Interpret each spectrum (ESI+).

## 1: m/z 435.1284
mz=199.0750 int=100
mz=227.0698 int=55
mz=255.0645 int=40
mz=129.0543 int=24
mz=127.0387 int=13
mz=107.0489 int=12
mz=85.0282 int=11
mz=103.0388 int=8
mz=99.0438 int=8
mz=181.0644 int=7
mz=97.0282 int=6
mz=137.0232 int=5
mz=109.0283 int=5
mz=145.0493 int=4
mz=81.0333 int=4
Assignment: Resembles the [M+H]+ spectrum of Hovetrichoside C (O=C1c2c(OC3OC(CO)C(O)C(O)C3O)cc(O)cc2OC1(O)Cc1ccc(O)cc1, m/z 451.1235); the precursor differs by -O. That gives C21H22O10 ([M+H]+). The formula is firmer than the structure. CE 27.5.

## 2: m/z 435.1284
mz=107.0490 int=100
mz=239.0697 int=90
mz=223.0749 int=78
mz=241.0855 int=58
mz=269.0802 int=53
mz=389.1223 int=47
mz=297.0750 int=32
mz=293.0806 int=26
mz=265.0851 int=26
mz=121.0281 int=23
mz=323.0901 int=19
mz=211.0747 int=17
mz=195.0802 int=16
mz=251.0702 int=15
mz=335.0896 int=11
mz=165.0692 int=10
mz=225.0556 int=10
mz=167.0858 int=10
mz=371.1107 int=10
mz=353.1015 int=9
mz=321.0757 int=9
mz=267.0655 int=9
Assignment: The ion is C21H23O10+. CE 27.5.

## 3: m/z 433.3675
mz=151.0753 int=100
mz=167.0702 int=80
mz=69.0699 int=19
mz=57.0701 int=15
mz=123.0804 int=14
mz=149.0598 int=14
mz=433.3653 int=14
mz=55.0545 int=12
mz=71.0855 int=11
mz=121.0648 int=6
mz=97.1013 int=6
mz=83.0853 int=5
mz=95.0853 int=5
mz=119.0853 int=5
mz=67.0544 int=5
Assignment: Level 4: C28H49O3+. CE 27.5.

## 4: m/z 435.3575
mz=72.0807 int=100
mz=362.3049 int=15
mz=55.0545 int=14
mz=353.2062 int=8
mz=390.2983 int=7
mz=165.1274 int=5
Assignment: Ion C26H47N2O3+, likely [M+H]+ of C26H46N2O3; structure open. Likely class: Carboxylic acids and derivatives. CE 27.5.

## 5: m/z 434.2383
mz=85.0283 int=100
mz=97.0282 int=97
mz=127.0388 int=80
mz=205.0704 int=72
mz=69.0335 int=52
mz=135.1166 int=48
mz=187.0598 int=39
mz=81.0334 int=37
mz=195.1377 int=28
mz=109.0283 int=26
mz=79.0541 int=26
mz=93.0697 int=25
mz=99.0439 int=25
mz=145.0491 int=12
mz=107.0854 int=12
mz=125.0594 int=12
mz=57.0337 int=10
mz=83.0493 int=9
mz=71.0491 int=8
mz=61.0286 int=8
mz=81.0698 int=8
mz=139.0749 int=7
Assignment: Ion C20H36NO9+, likely [M+NH4]+ of C20H32O9; structure open. CE 27.5.

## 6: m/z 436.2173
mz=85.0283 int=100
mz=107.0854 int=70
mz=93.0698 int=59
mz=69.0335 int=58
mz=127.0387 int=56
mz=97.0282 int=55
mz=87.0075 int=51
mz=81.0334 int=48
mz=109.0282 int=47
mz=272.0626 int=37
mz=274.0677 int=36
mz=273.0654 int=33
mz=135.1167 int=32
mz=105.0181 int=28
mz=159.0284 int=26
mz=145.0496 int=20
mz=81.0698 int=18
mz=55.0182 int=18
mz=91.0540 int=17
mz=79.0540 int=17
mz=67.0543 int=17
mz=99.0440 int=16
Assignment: The ion is C19H34NO10+. CE 27.5.

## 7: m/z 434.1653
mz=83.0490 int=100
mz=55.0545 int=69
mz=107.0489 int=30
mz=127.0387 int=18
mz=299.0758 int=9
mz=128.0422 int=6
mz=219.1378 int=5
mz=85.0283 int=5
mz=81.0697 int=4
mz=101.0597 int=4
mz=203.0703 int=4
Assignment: Ion formula probably C18H28NO11+. CE 27.5.

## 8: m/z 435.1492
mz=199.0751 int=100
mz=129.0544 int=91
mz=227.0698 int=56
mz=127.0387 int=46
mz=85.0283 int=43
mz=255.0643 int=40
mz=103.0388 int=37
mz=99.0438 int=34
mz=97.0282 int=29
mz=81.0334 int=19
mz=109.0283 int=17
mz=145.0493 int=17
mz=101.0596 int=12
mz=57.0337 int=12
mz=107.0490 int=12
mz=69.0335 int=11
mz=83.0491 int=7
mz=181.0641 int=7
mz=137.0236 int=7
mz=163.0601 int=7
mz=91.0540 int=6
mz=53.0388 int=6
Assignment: Ion C18H27O12+, likely [M+H]+ of C18H26O12; structure open. CE 27.5.
Structure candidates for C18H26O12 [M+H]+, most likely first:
  CC1=C(OC2OC(COC(=O)CC(C)(O)CC(=O)O)C(O)C(O)C2O)C(=O)C(C)O1 (in silico): 0.12
  none of these: 0.88

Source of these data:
Species named by the depositors: Glycine max
Mass spectrometer: Q Exactive
Title: Reference metabolome of Glycine max, several tissues, redundant spectra removed
